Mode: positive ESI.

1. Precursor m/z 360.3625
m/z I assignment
58.0648 0.58
88.1257 0.65
91.0531 12.35 C7H7+
135.1165 0.72
172.8921 0.61
226.1252 0.54
268.1637 0.90
268.2999 35.77 C18H38N+ (C7H8 lost)
269.2961 1.32
269.3049 6.17
269.8055 0.59
285.2357 0.59
305.7765 0.68
325.7073 0.74
349.7377 0.83
352.8517 0.86
358.1096 0.74
360.3622 100.00 C25H46N+ precursor
Interpretation: [M]+ of C25H46N: Cetalkonium, CCCCCCCCCCCCCCCC[N+](C)(C)Cc1ccccc1, or an isomer much like it. Class: Benzene and substituted derivatives. (p = 0.94). Elutes at 3.6 min. CE 15.
Chance of each structure for C25H46N [M]+: 0.94 Cetalkonium, CCCCCCCCCCCCCCCC[N+](C)(C)Cc1ccccc1 | 0.06 not listed

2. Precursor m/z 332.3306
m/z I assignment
91.0536 13.79 C7H7+
92.0573 1.29
240.2681 42.41 C16H34N+ (C7H8 lost)
241.2721 7.03
332.3311 100.00 C23H42N+ precursor
Interpretation: [M]+ of C23H42N: Benzyl-dimethyl-tetradecylammonium, CCCCCCCCCCCCCC[N+](C)(C)Cc1ccccc1, or an isomer much like it. Class: Benzene and substituted derivatives. (p = 0.97). Elutes at 3.8 min. CE 15.
Chance of each structure for C23H42N [M]+: 0.97 Benzyl-dimethyl-tetradecylammonium, CCCCCCCCCCCCCC[N+](C)(C)Cc1ccccc1 | 0.03 not listed

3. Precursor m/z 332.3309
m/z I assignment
91.0535 16.56 C7H7+
92.0561 0.85
119.0836 0.66
240.2679 44.80 C16H34N+ (C7H8 lost)
241.2715 8.89
332.3313 100.00 C23H42N+ precursor
Interpretation: [M]+ of C23H42N: Benzyl-dimethyl-tetradecylammonium, CCCCCCCCCCCCCC[N+](C)(C)Cc1ccccc1, or an isomer much like it. (p = 0.97). Elutes at 3.7 min. CE 15.
Chance of each structure for C23H42N [M]+: 0.97 Benzyl-dimethyl-tetradecylammonium, CCCCCCCCCCCCCC[N+](C)(C)Cc1ccccc1 | 0.03 not listed

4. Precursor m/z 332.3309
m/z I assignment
91.0537 14.47 C7H7+
92.0569 1.33
240.2682 37.82 C16H34N+ (C7H8 lost)
241.2714 6.54
242.2765 0.58
298.1297 0.70
332.3304 100.00 C23H42N+ precursor
Interpretation: [M]+ of C23H42N: Benzyl-dimethyl-tetradecylammonium, CCCCCCCCCCCCCC[N+](C)(C)Cc1ccccc1, or an isomer much like it. (p = 0.97). Elutes at 3.8 min. CE 15.
Chance of each structure for C23H42N [M]+: 0.97 Benzyl-dimethyl-tetradecylammonium, CCCCCCCCCCCCCC[N+](C)(C)Cc1ccccc1 | 0.03 not listed

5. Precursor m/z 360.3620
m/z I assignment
58.0614 0.67
91.0537 11.02 C7H7+
120.0874 0.57
148.8826 0.67
216.1478 0.55
237.9440 0.51
268.2983 35.13 C18H38N+ (C7H8 lost)
269.3044 6.71
295.8440 0.55
302.9803 0.59
316.2314 0.61
319.3096 0.53
343.0089 0.59
360.3620 100.00 C25H46N+ precursor
Interpretation: [M]+ of C25H46N: Cetalkonium, CCCCCCCCCCCCCCCC[N+](C)(C)Cc1ccccc1, or an isomer much like it. (p = 0.97). Elutes at 3.7 min. CE 15.
Chance of each structure for C25H46N [M]+: 0.97 Cetalkonium, CCCCCCCCCCCCCCCC[N+](C)(C)Cc1ccccc1 | 0.03 not listed

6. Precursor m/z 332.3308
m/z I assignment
58.0647 0.81
91.0531 14.56 C7H7+
92.0569 1.57
240.2677 35.91 C16H34N+ (C7H8 lost)
241.2708 8.88
332.3307 100.00 C23H42N+ precursor
Interpretation: [M]+ of C23H42N: Benzyl-dimethyl-tetradecylammonium, CCCCCCCCCCCCCC[N+](C)(C)Cc1ccccc1, or an isomer much like it. (p = 0.97). Elutes at 3.5 min. CE 15.
Chance of each structure for C23H42N [M]+: 0.97 Benzyl-dimethyl-tetradecylammonium, CCCCCCCCCCCCCC[N+](C)(C)Cc1ccccc1 | 0.03 not listed

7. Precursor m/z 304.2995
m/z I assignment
58.0631 1.50
91.0547 25.15 C7H7+
103.0532 1.10
146.0599 1.24
166.1225 1.75
212.2380 56.79 C14H30N+ (C7H8 lost)
213.2419 15.27
214.2454 2.71
216.2410 1.61
218.9937 1.39
222.9333 2.05
227.1978 1.68
238.7661 1.39
249.9791 1.17
264.3087 2.78
265.0130 1.46
288.2005 4.75
304.2983 100.00 C21H38N+ precursor
Interpretation: [M]+ of C21H38N: Benzododecinium, CCCCCCCCCCCC[N+](C)(C)Cc1ccccc1, or an isomer much like it. (p = 0.94). Elutes at 3.7 min. CE 15.
Chance of each structure for C21H38N [M]+: 0.94 Benzododecinium, CCCCCCCCCCCC[N+](C)(C)Cc1ccccc1 | 0.06 not listed

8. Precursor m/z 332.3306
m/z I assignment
91.0536 15.38 C7H7+
92.0568 0.89
240.2686 36.50 C16H34N+ (C7H8 lost)
241.2725 5.75
242.2758 1.38
332.3309 100.00 C23H42N+ precursor
Interpretation: [M]+ of C23H42N: Benzyl-dimethyl-tetradecylammonium, CCCCCCCCCCCCCC[N+](C)(C)Cc1ccccc1, or an isomer much like it. (p = 0.97). Elutes at 3.7 min. CE 15.
Chance of each structure for C23H42N [M]+: 0.97 Benzyl-dimethyl-tetradecylammonium, CCCCCCCCCCCCCC[N+](C)(C)Cc1ccccc1 | 0.03 not listed

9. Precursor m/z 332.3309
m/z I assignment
58.0645 1.28
91.0531 15.58 C7H7+
92.0566 1.82
171.2209 0.53
211.2583 0.56
240.2686 46.34 C16H34N+ (C7H8 lost)
241.2722 7.65
242.2748 0.69
258.2848 0.50
332.3307 100.00 C23H42N+ precursor
Interpretation: [M]+ of C23H42N: Benzyl-dimethyl-tetradecylammonium, CCCCCCCCCCCCCC[N+](C)(C)Cc1ccccc1, or an isomer much like it. (p = 0.97). Elutes at 3.7 min. CE 15.
Chance of each structure for C23H42N [M]+: 0.97 Benzyl-dimethyl-tetradecylammonium, CCCCCCCCCCCCCC[N+](C)(C)Cc1ccccc1 | 0.03 not listed

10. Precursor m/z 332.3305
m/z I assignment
58.0637 0.95
91.0534 13.96 C7H7+
92.0561 1.65
240.2680 44.65 C16H34N+ (C7H8 lost)
240.2954 0.58
241.2710 7.83
242.2786 0.88
332.3307 100.00 C23H42N+ precursor
Interpretation: [M]+ of C23H42N: Benzyl-dimethyl-tetradecylammonium, CCCCCCCCCCCCCC[N+](C)(C)Cc1ccccc1, or an isomer much like it. (p = 0.97). Elutes at 3.5 min. CE 15.
Chance of each structure for C23H42N [M]+: 0.97 Benzyl-dimethyl-tetradecylammonium, CCCCCCCCCCCCCC[N+](C)(C)Cc1ccccc1 | 0.03 not listed

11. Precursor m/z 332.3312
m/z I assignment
91.0535 17.53 C7H7+
92.0573 1.18
126.0738 0.60
240.2683 44.24 C16H34N+ (C7H8 lost)
241.2704 8.87
332.3307 100.00 C23H42N+ precursor
Interpretation: [M]+ of C23H42N: Benzyl-dimethyl-tetradecylammonium, CCCCCCCCCCCCCC[N+](C)(C)Cc1ccccc1, or an isomer much like it. (p = 0.97). Elutes at 3.7 min. CE 15.
Chance of each structure for C23H42N [M]+: 0.97 Benzyl-dimethyl-tetradecylammonium, CCCCCCCCCCCCCC[N+](C)(C)Cc1ccccc1 | 0.03 not listed

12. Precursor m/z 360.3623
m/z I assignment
58.0631 0.76
69.0691 2.00
91.0541 16.65 C7H7+
119.0834 0.62
122.0644 1.19
195.0898 0.62
200.1417 0.60
233.2799 0.89
268.2998 54.25 C18H38N+ (C7H8 lost)
268.8791 1.98
269.2997 10.58
270.3058 1.22
273.3282 0.76
306.1135 0.65
316.1871 1.06
328.9613 1.08
360.3621 100.00 C25H46N+ precursor
Interpretation: [M]+ of C25H46N: Cetalkonium, CCCCCCCCCCCCCCCC[N+](C)(C)Cc1ccccc1, or an isomer much like it. (p = 0.96). Elutes at 3.5 min. CE 15.
Chance of each structure for C25H46N [M]+: 0.96 Cetalkonium, CCCCCCCCCCCCCCCC[N+](C)(C)Cc1ccccc1 | 0.04 not listed

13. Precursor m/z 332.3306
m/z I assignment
65.0385 0.70
91.0532 15.32 C7H7+
92.0566 0.83
240.2682 39.82 C16H34N+ (C7H8 lost)
241.2706 9.59
332.3302 100.00 C23H42N+ precursor
Interpretation: [M]+ of C23H42N: Benzyl-dimethyl-tetradecylammonium, CCCCCCCCCCCCCC[N+](C)(C)Cc1ccccc1, or an isomer much like it. (p = 0.97). Elutes at 3.7 min. CE 15.
Chance of each structure for C23H42N [M]+: 0.97 Benzyl-dimethyl-tetradecylammonium, CCCCCCCCCCCCCC[N+](C)(C)Cc1ccccc1 | 0.03 not listed

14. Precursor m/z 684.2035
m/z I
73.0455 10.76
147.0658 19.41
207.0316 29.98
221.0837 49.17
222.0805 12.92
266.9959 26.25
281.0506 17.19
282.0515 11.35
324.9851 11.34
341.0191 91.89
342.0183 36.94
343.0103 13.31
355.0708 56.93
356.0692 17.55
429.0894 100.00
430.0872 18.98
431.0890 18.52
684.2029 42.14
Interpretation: Unassigned. Elutes at 3.5 min. CE 15.

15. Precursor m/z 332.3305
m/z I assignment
58.0645 0.50
91.0534 14.06 C7H7+
92.0564 1.29
240.2680 38.53 C16H34N+ (C7H8 lost)
241.2715 6.26
332.3310 100.00 C23H42N+ precursor
Interpretation: [M]+ of C23H42N: Benzyl-dimethyl-tetradecylammonium, CCCCCCCCCCCCCC[N+](C)(C)Cc1ccccc1, or an isomer much like it. (p = 0.97). Elutes at 3.6 min. CE 15.
Chance of each structure for C23H42N [M]+: 0.97 Benzyl-dimethyl-tetradecylammonium, CCCCCCCCCCCCCC[N+](C)(C)Cc1ccccc1 | 0.03 not listed

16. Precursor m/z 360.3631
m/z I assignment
91.0531 15.48 C7H7+
119.0848 0.87
196.9237 0.60
242.9508 0.60
268.2711 0.62
268.2990 35.25 C18H38N+ (C7H8 lost)
269.3004 2.01
269.3050 3.97
277.0376 0.72
284.3014 0.82
285.3074 1.26
286.3059 0.66
299.9112 1.36
316.1210 0.78
332.2523 0.72
345.1838 0.54
360.3619 100.00 C25H46N+ precursor
Interpretation: [M]+ of C25H46N: Cetalkonium, CCCCCCCCCCCCCCCC[N+](C)(C)Cc1ccccc1, or an isomer much like it. (p = 0.95). Elutes at 3.7 min. CE 15.
Chance of each structure for C25H46N [M]+: 0.95 Cetalkonium, CCCCCCCCCCCCCCCC[N+](C)(C)Cc1ccccc1 | 0.05 not listed

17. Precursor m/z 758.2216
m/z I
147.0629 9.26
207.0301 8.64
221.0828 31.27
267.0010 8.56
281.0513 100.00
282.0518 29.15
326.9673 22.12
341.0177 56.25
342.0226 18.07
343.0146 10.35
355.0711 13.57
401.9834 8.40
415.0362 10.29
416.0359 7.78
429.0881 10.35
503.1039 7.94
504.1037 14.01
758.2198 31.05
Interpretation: Unknown. Elutes at 3.5 min. CE 15.

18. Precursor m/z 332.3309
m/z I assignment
91.0538 14.60 C7H7+
233.0222 0.61
240.2683 30.86 C16H34N+ (C7H8 lost)
241.2715 7.81
242.2760 0.70
332.3308 100.00 C23H42N+ precursor
Interpretation: [M]+ of C23H42N: Benzyl-dimethyl-tetradecylammonium, CCCCCCCCCCCCCC[N+](C)(C)Cc1ccccc1, or an isomer much like it. (p = 0.97). Elutes at 3.8 min. CE 15.
Chance of each structure for C23H42N [M]+: 0.97 Benzyl-dimethyl-tetradecylammonium, CCCCCCCCCCCCCC[N+](C)(C)Cc1ccccc1 | 0.03 not listed

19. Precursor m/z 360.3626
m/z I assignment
91.0536 10.65 C7H7+
131.0616 0.78
137.1157 0.56
167.0770 0.65
268.3001 38.01 C18H38N+ (C7H8 lost)
269.1130 0.67
269.2999 3.24
269.3062 4.56
299.1069 1.07
360.3617 100.00 C25H46N+ precursor
Interpretation: [M]+ of C25H46N: Cetalkonium, CCCCCCCCCCCCCCCC[N+](C)(C)Cc1ccccc1, or an isomer much like it. (p = 0.96). Elutes at 3.6 min. CE 15.
Chance of each structure for C25H46N [M]+: 0.96 Cetalkonium, CCCCCCCCCCCCCCCC[N+](C)(C)Cc1ccccc1 | 0.04 not listed

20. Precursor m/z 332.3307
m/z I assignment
58.0644 0.74
65.0377 0.64
91.0535 15.37 C7H7+
92.0567 1.18
240.2684 43.82 C16H34N+ (C7H8 lost)
241.2715 6.32
242.2729 0.82
332.3310 100.00 C23H42N+ precursor
Interpretation: [M]+ of C23H42N: Benzyl-dimethyl-tetradecylammonium, CCCCCCCCCCCCCC[N+](C)(C)Cc1ccccc1, or an isomer much like it. (p = 0.97). Elutes at 3.6 min. CE 15.
Chance of each structure for C23H42N [M]+: 0.97 Benzyl-dimethyl-tetradecylammonium, CCCCCCCCCCCCCC[N+](C)(C)Cc1ccccc1 | 0.03 not listed

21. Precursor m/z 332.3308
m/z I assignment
91.0531 13.64 C7H7+
92.0564 1.73
240.2677 37.82 C16H34N+ (C7H8 lost)
241.2702 6.49
242.2739 0.78
332.3302 100.00 C23H42N+ precursor
Interpretation: [M]+ of C23H42N: Benzyl-dimethyl-tetradecylammonium, CCCCCCCCCCCCCC[N+](C)(C)Cc1ccccc1, or an isomer much like it. Class: Benzene and substituted derivatives. (p = 0.97). Elutes at 3.6 min. CE 15.
Chance of each structure for C23H42N [M]+: 0.97 Benzyl-dimethyl-tetradecylammonium, CCCCCCCCCCCCCC[N+](C)(C)Cc1ccccc1 | 0.03 not listed

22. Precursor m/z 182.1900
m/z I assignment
98.9750 7.50
100.1109 29.98 C6H14N+ (C6H10 lost)
137.1059 11.58
182.1896 100.00 C12H24N+ precursor
Interpretation: Ion formula C12H24N+; adduct and structure open. (p = 0.92). Elutes at 3.8 min. CE 15.

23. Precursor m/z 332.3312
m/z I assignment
58.0646 0.53
65.0374 0.51
91.0535 14.05 C7H7+
92.0562 0.54
240.2686 45.70 C16H34N+ (C7H8 lost)
241.2707 7.84
332.3313 100.00 C23H42N+ precursor
Interpretation: [M]+ of C23H42N: Benzyl-dimethyl-tetradecylammonium, CCCCCCCCCCCCCC[N+](C)(C)Cc1ccccc1, or an isomer much like it. (p = 0.97). Elutes at 3.7 min. CE 15.
Chance of each structure for C23H42N [M]+: 0.97 Benzyl-dimethyl-tetradecylammonium, CCCCCCCCCCCCCC[N+](C)(C)Cc1ccccc1 | 0.03 not listed

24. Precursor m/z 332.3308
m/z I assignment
91.0534 13.18 C7H7+
92.0575 1.21
240.2678 37.62 C16H34N+ (C7H8 lost)
241.2719 6.53
242.2751 0.87
332.3309 100.00 C23H42N+ precursor
Interpretation: [M]+ of C23H42N: Benzyl-dimethyl-tetradecylammonium, CCCCCCCCCCCCCC[N+](C)(C)Cc1ccccc1, or an isomer much like it. (p = 0.97). Elutes at 3.6 min. CE 15.
Chance of each structure for C23H42N [M]+: 0.97 Benzyl-dimethyl-tetradecylammonium, CCCCCCCCCCCCCC[N+](C)(C)Cc1ccccc1 | 0.03 not listed

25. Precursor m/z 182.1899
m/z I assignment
59.0667 10.41
69.0564 12.59
83.0846 16.92 C6H11+ (C6H13N lost)
98.9730 6.94
100.1103 36.01 C6H14N+ (C6H10 lost)
100.9685 6.51
138.1131 8.24
182.1898 100.00 C12H24N+ precursor
Interpretation: Ion formula C12H24N+; adduct and structure open. (p = 1.00). Elutes at 3.6 min. CE 15.

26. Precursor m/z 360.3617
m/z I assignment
91.0539 9.88 C7H7+
139.1749 0.99
195.0878 0.67
216.1776 0.55
254.2470 1.17
268.2991 31.54 C18H38N+ (C7H8 lost)
268.7922 0.55
269.3040 3.48
301.1569 0.53
307.0990 0.58
312.7755 0.65
317.0094 0.65
335.9474 0.81
360.3617 100.00 C25H46N+ precursor
Interpretation: [M]+ of C25H46N: Cetalkonium, CCCCCCCCCCCCCCCC[N+](C)(C)Cc1ccccc1, or an isomer much like it. (p = 0.96). Elutes at 3.6 min. CE 15.
Chance of each structure for C25H46N [M]+: 0.96 Cetalkonium, CCCCCCCCCCCCCCCC[N+](C)(C)Cc1ccccc1 | 0.04 not listed

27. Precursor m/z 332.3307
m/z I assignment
58.0655 0.64
91.0536 18.36 C7H7+
92.0567 1.50
240.2685 39.21 C16H34N+ (C7H8 lost)
241.2719 8.42
332.3313 100.00 C23H42N+ precursor
Interpretation: [M]+ of C23H42N: Benzyl-dimethyl-tetradecylammonium, CCCCCCCCCCCCCC[N+](C)(C)Cc1ccccc1, or an isomer much like it. (p = 0.97). Elutes at 3.6 min. CE 15.
Chance of each structure for C23H42N [M]+: 0.97 Benzyl-dimethyl-tetradecylammonium, CCCCCCCCCCCCCC[N+](C)(C)Cc1ccccc1 | 0.03 not listed

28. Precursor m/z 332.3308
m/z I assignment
58.0639 0.52
65.0383 0.51
91.0536 14.71 C7H7+
92.0569 1.03
158.1701 0.64
240.2683 34.89 C16H34N+ (C7H8 lost)
241.2709 5.64
242.2749 0.69
253.1198 0.59
332.3308 100.00 C23H42N+ precursor
Interpretation: [M]+ of C23H42N: Benzyl-dimethyl-tetradecylammonium, CCCCCCCCCCCCCC[N+](C)(C)Cc1ccccc1, or an isomer much like it. Class: Benzene and substituted derivatives. (p = 0.97). Elutes at 3.5 min. CE 15.
Chance of each structure for C23H42N [M]+: 0.97 Benzyl-dimethyl-tetradecylammonium, CCCCCCCCCCCCCC[N+](C)(C)Cc1ccccc1 | 0.03 not listed

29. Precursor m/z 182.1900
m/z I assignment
83.0836 6.05 C6H11+ (C6H13N lost)
98.9752 5.65
100.1121 14.51 C6H14N+ (C6H10 lost)
101.0088 13.31
182.1910 100.00 C12H24N+ precursor
Interpretation: Ion formula C12H24N+; adduct and structure open. (p = 1.00). Elutes at 3.8 min. CE 15.

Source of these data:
Instrument: Waters SYNAPT G2-S
